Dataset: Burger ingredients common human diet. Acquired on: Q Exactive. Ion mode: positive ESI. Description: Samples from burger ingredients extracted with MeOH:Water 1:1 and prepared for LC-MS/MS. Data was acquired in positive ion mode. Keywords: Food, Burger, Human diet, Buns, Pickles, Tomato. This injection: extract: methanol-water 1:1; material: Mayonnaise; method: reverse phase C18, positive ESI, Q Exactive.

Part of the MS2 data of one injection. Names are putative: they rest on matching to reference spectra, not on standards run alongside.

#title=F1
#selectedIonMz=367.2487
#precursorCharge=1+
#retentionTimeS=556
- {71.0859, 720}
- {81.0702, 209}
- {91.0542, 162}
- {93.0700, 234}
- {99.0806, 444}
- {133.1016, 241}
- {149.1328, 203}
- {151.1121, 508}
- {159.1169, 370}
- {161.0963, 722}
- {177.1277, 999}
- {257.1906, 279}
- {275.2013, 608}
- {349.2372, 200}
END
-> Ion formula C21H35O5+; adduct and structure open. Estimated probability 0.99.
Peak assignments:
m/z 349.2372 C21H33O4+ loss of H2O
m/z 275.2013 C18H27O2+ loss of C3H8O3
m/z 257.1906 C18H25O+
m/z 177.1277 C12H17O+
m/z 161.0963 C11H13O+
m/z 159.1169 C12H15+
m/z 151.1121 C10H15O+
m/z 149.1328 C11H17+
m/z 133.1016 C10H13+
m/z 99.0806 C6H11O+
m/z 93.0700 C7H9+
m/z 91.0542 C7H7+
m/z 81.0702 C6H9+
m/z 71.0859 C5H11+

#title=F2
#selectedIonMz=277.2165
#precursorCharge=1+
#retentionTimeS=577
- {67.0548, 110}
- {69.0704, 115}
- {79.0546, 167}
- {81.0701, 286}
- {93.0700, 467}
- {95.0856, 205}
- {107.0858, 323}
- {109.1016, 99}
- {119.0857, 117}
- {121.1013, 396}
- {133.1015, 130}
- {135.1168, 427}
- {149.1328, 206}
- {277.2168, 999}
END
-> Ion formula C18H29O2+; adduct and structure open. Estimated probability 1.00.
Peak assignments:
m/z 277.2168 precursor
m/z 149.1328 C11H17+
m/z 135.1168 C10H15+
m/z 133.1015 C10H13+
m/z 121.1013 C9H13+
m/z 119.0857 C9H11+
m/z 109.1016 C8H13+
m/z 107.0858 C8H11+
m/z 95.0856 C7H11+
m/z 93.0700 C7H9+
m/z 81.0701 C6H9+
m/z 79.0546 C6H7+
m/z 69.0704 C5H9+
m/z 67.0548 C5H7+

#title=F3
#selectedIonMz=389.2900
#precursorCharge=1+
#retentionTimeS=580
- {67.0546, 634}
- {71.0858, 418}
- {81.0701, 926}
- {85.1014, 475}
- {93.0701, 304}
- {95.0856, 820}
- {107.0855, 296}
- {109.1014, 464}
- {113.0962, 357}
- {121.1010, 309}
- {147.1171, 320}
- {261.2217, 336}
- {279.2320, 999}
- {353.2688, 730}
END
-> Likely formula C21H40O6 ([M+H]+, ion C21H41O6+). Class: Fatty Acyls. Estimated probability 0.98.
Peak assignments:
m/z 353.2688 C21H37O4+ loss of 2 H2O
m/z 279.2320 C18H31O2+
m/z 261.2217 C18H29O+
m/z 147.1171 C11H15+
m/z 121.1010 C9H13+
m/z 113.0962 C7H13O+
m/z 109.1014 C8H13+
m/z 107.0855 C8H11+
m/z 95.0856 C7H11+
m/z 93.0701 C7H9+
m/z 85.1014 C6H13+
m/z 81.0701 C6H9+
m/z 71.0858 C5H11+
m/z 67.0546 C5H7+

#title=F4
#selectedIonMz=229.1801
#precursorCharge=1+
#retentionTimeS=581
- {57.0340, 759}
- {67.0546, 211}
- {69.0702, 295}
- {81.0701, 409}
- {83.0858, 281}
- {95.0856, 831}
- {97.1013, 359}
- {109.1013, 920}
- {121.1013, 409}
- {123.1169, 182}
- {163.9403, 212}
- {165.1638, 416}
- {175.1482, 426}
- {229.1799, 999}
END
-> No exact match. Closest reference: FA 18:2;O ([M+H]+ 297.2424), shifted by -68.0626 (-C5H8). Ion C13H25O3+, neutral C13H24O3. The link is tentative.
Peak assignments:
m/z 229.1799 precursor
m/z 175.1482 C13H19+ loss of 3 H2O
m/z 123.1169 C9H15+
m/z 121.1013 C9H13+
m/z 109.1013 C8H13+
m/z 97.1013 C7H13+
m/z 95.0856 C7H11+
m/z 83.0858 C6H11+
m/z 81.0701 C6H9+
m/z 69.0702 C5H9+
m/z 67.0546 C5H7+
m/z 57.0340 C3H5O+

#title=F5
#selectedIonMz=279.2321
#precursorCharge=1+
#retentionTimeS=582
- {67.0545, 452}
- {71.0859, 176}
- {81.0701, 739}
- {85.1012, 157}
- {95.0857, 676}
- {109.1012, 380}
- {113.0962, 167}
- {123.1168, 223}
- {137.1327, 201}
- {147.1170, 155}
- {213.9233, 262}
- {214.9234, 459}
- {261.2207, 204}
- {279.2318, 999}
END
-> Ion formula C18H31O2+; adduct and structure open. Class: Fatty Acyls. Estimated probability 1.00.
Peak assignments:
m/z 279.2318 precursor
m/z 261.2207 C18H29O+ loss of H2O
m/z 147.1170 C11H15+
m/z 137.1327 C10H17+
m/z 123.1168 C9H15+
m/z 113.0962 C7H13O+
m/z 109.1012 C8H13+
m/z 95.0857 C7H11+
m/z 85.1012 C6H13+
m/z 81.0701 C6H9+
m/z 71.0859 C5H11+
m/z 67.0545 C5H7+

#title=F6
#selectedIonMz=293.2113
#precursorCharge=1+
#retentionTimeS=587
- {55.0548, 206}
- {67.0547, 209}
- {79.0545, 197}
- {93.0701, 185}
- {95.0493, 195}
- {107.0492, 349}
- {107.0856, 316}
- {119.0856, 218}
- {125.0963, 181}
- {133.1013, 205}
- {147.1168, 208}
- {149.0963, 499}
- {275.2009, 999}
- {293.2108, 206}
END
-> Ion formula C18H29O3+; adduct and structure open. Class: Fatty Acyls. Estimated probability 1.00.
Peak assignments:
m/z 293.2108 precursor
m/z 275.2009 C18H27O2+ loss of H2O
m/z 149.0963 C10H13O+
m/z 147.1168 C11H15+
m/z 133.1013 C10H13+
m/z 125.0963 C8H13O+
m/z 119.0856 C9H11+
m/z 107.0856 C8H11+
m/z 107.0492 C7H7O+
m/z 95.0493 C6H7O+
m/z 93.0701 C7H9+
m/z 79.0545 C6H7+
m/z 67.0547 C5H7+
m/z 55.0548 C4H7+

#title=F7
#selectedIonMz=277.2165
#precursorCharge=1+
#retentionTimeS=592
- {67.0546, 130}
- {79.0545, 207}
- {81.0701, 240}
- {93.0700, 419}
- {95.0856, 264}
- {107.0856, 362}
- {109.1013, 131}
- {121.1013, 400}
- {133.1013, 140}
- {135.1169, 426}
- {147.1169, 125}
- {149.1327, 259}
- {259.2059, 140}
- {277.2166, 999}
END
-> Ion formula C18H29O2+; adduct and structure open. Estimated probability 1.00.
Peak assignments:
m/z 277.2166 precursor
m/z 259.2059 C18H27O+ loss of H2O
m/z 149.1327 C11H17+
m/z 147.1169 C11H15+
m/z 135.1169 C10H15+
m/z 133.1013 C10H13+
m/z 121.1013 C9H13+
m/z 109.1013 C8H13+
m/z 107.0856 C8H11+
m/z 95.0856 C7H11+
m/z 93.0700 C7H9+
m/z 81.0701 C6H9+
m/z 79.0545 C6H7+
m/z 67.0546 C5H7+

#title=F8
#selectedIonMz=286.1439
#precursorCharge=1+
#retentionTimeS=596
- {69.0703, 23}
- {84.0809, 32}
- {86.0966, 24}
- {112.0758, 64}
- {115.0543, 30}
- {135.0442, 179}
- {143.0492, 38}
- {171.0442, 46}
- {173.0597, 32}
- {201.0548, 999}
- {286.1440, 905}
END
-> Piperine, C17H19NO3, [M+H]+, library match (level 2). SMILES O=C(C=CC=Cc1ccc2c(c1)OCO2)N1CCCCC1. (Alkaloids and derivatives).
Peak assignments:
m/z 286.1440 precursor
m/z 201.0548 C12H9O3+ loss of C5H11N
m/z 173.0597 C11H9O2+
m/z 171.0442 C11H7O2+
m/z 143.0492 C10H7O+
m/z 135.0442 C8H7O2+
m/z 115.0543 C9H7+
m/z 112.0758 C6H10NO+
m/z 86.0966 C5H12N+
m/z 84.0809 C5H10N+ tetrahydropyridinium (piperidine type)

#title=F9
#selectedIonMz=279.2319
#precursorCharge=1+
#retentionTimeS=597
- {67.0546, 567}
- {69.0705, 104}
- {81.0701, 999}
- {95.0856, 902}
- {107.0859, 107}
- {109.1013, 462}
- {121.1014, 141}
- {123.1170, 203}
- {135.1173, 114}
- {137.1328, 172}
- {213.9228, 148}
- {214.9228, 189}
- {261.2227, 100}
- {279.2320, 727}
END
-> Ion formula C18H31O2+; adduct and structure open. Class: Fatty Acyls. Possibly formed in the source. Estimated probability 1.00.
Peak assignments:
m/z 279.2320 precursor
m/z 137.1328 C10H17+
m/z 135.1173 C10H15+
m/z 123.1170 C9H15+
m/z 121.1014 C9H13+
m/z 109.1013 C8H13+
m/z 107.0859 C8H11+
m/z 95.0856 C7H11+
m/z 81.0701 C6H9+
m/z 69.0705 C5H9+
m/z 67.0546 C5H7+

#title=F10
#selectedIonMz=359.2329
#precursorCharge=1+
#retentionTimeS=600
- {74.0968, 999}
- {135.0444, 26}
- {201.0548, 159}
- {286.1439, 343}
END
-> Likely formula C21H30N2O3 ([M+H]+, ion C21H31N2O3+). Estimated probability 0.79.
Peak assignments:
m/z 286.1439 C17H20NO3+ loss of C4H11N
m/z 201.0548 C12H9O3+
m/z 74.0968 C4H12N+

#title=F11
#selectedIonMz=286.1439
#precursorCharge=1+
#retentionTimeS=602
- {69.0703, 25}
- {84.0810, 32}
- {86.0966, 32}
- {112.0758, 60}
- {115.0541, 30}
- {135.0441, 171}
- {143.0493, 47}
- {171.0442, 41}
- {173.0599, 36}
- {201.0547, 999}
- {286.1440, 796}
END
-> Putatively Piperine (C17H19NO3, [M+H]+): O=C(C=CC=Cc1ccc2c(c1)OCO2)N1CCCCC1. (Alkaloids and derivatives) Possibly an in-source product of F10.
Peak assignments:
m/z 286.1440 precursor
m/z 201.0547 C12H9O3+ loss of C5H11N
m/z 173.0599 C11H9O2+
m/z 171.0442 C11H7O2+
m/z 143.0493 C10H7O+
m/z 135.0441 C8H7O2+
m/z 115.0541 C9H7+
m/z 112.0758 C6H10NO+
m/z 86.0966 C5H12N+
m/z 84.0810 C5H10N+ tetrahydropyridinium (piperidine type)

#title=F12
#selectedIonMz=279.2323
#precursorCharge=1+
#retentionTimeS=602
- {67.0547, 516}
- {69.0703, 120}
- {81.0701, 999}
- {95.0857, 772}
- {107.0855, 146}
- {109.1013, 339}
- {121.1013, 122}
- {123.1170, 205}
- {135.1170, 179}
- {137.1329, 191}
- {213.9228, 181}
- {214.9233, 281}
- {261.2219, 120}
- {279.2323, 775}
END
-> Ion formula C18H31O2+; adduct and structure open. Possibly formed in the source. Estimated probability 1.00.
Peak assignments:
m/z 279.2323 precursor
m/z 261.2219 C18H29O+ loss of H2O
m/z 137.1329 C10H17+
m/z 135.1170 C10H15+
m/z 123.1170 C9H15+
m/z 121.1013 C9H13+
m/z 109.1013 C8H13+
m/z 107.0855 C8H11+
m/z 95.0857 C7H11+
m/z 81.0701 C6H9+
m/z 69.0703 C5H9+
m/z 67.0547 C5H7+

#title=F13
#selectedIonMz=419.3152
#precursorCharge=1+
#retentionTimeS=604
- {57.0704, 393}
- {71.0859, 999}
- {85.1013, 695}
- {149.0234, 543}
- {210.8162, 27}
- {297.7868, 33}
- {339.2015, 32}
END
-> Ion C26H43O4+; neutral C26H42O4, RDBE 6; structure open.
Peak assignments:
m/z 149.0234 C8H5O3+
m/z 85.1013 C6H13+
m/z 71.0859 C5H11+
m/z 57.0704 C4H9+

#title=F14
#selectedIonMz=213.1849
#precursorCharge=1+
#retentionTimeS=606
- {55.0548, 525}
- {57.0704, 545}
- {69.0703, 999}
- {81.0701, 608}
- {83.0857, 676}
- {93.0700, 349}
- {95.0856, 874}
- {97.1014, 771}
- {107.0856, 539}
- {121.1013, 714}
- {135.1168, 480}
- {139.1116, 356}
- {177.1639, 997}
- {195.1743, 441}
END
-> Ion formula C13H25O2+; adduct and structure open. Estimated probability 1.00.
Possible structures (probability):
13-Hydroxytridecanoic acid, O=C(O)CCCCCCCCCCCCO as [M+H-H2O]+, p=4%
delta-Tridecalactone, CCCCCCCCC1CCCC(=O)O1 as [M+H]+, p=4%
8-hydroxytridecanoic acid, CCCCCC(O)CCCCCCC(=O)O as [M+H-H2O]+, p=3%
other, p=89%
Peak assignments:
m/z 195.1743 C13H23O+ loss of H2O
m/z 177.1639 C13H21+ loss of 2 H2O
m/z 139.1116 C9H15O+ loss of C4H10O
m/z 135.1168 C10H15+ loss of C3H10O2
m/z 107.0856 C8H11+
m/z 97.1014 C7H13+
m/z 95.0856 C7H11+
m/z 93.0700 C7H9+
m/z 83.0857 C6H11+
m/z 81.0701 C6H9+
m/z 69.0703 C5H9+
m/z 57.0704 C4H9+
m/z 55.0548 C4H7+

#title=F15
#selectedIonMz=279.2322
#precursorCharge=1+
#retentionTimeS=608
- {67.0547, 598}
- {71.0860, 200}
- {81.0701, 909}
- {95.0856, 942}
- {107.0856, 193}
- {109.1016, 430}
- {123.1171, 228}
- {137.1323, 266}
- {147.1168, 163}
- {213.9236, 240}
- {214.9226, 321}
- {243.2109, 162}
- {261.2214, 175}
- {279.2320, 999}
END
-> Ion formula C18H31O2+; adduct and structure open. Class: Fatty Acyls. Possibly formed in the source. Estimated probability 1.00.
Peak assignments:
m/z 279.2320 precursor
m/z 261.2214 C18H29O+ loss of H2O
m/z 243.2109 C18H27+ loss of 2 H2O
m/z 147.1168 C11H15+
m/z 137.1323 C10H17+
m/z 123.1171 C9H15+
m/z 109.1016 C8H13+
m/z 107.0856 C8H11+
m/z 95.0856 C7H11+
m/z 81.0701 C6H9+
m/z 71.0860 C5H11+
m/z 67.0547 C5H7+

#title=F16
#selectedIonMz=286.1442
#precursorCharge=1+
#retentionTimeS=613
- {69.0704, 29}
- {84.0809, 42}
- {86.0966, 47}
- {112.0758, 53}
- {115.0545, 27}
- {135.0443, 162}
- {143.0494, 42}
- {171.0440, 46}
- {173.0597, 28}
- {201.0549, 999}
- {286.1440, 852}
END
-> C17H19NO3, seen as [M+H]+. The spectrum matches Piperine, O=C(C=CC=Cc1ccc2c(c1)OCO2)N1CCCCC1 (MSI level 2). (Alkaloids and derivatives).
Peak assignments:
m/z 286.1440 precursor
m/z 201.0549 C12H9O3+ loss of C5H11N
m/z 173.0597 C11H9O2+
m/z 171.0440 C11H7O2+
m/z 143.0494 C10H7O+
m/z 135.0443 C8H7O2+
m/z 115.0545 C9H7+
m/z 112.0758 C6H10NO+
m/z 86.0966 C5H12N+
m/z 84.0809 C5H10N+ tetrahydropyridinium (piperidine type)

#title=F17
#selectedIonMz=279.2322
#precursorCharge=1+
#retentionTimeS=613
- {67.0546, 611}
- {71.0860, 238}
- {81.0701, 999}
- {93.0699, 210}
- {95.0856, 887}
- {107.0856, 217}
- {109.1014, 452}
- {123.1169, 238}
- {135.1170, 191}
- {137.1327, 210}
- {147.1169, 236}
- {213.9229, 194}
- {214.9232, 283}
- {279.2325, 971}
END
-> Ion formula C18H31O2+; adduct and structure open. Class: Fatty Acyls. Estimated probability 1.00.
Peak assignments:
m/z 279.2325 precursor
m/z 147.1169 C11H15+
m/z 137.1327 C10H17+
m/z 135.1170 C10H15+
m/z 123.1169 C9H15+
m/z 109.1014 C8H13+
m/z 107.0856 C8H11+
m/z 95.0856 C7H11+
m/z 93.0699 C7H9+
m/z 81.0701 C6H9+
m/z 71.0860 C5H11+
m/z 67.0546 C5H7+

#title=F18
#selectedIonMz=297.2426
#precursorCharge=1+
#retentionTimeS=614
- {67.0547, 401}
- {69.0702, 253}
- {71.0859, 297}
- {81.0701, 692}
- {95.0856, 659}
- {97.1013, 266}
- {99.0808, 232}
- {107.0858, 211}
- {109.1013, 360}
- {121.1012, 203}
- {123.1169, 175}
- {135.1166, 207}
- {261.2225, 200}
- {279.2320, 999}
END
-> Ion formula C18H33O3+; adduct and structure open. Estimated probability 1.00.
Peak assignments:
m/z 279.2320 C18H31O2+ loss of H2O
m/z 261.2225 C18H29O+ loss of 2 H2O
m/z 135.1166 C10H15+
m/z 123.1169 C9H15+
m/z 121.1012 C9H13+
m/z 109.1013 C8H13+
m/z 107.0858 C8H11+
m/z 99.0808 C6H11O+
m/z 97.1013 C7H13+
m/z 95.0856 C7H11+
m/z 81.0701 C6H9+
m/z 71.0859 C5H11+
m/z 69.0702 C5H9+
m/z 67.0547 C5H7+

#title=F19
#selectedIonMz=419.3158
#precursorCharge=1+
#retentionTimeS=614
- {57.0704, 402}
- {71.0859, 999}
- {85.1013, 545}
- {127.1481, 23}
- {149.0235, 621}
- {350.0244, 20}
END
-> Best formula C26H42O4 as [M+H]+; not identified further.
Peak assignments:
m/z 149.0235 C8H5O3+
m/z 85.1013 C6H13+
m/z 71.0859 C5H11+
m/z 57.0704 C4H9+

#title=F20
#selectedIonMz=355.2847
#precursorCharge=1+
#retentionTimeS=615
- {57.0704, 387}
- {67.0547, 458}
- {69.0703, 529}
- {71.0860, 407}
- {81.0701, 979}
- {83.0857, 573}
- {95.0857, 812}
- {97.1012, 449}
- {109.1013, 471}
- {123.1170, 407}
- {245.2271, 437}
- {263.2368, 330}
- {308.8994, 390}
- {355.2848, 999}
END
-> Ion formula C21H39O4+; adduct and structure open. Estimated probability 1.00.
Peak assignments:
m/z 355.2848 precursor
m/z 263.2368 C18H31O+ loss of C3H8O3
m/z 245.2271 C18H29+
m/z 123.1170 C9H15+
m/z 109.1013 C8H13+
m/z 97.1012 C7H13+
m/z 95.0857 C7H11+
m/z 83.0857 C6H11+
m/z 81.0701 C6H9+
m/z 71.0860 C5H11+
m/z 69.0703 C5H9+
m/z 67.0547 C5H7+
m/z 57.0704 C4H9+
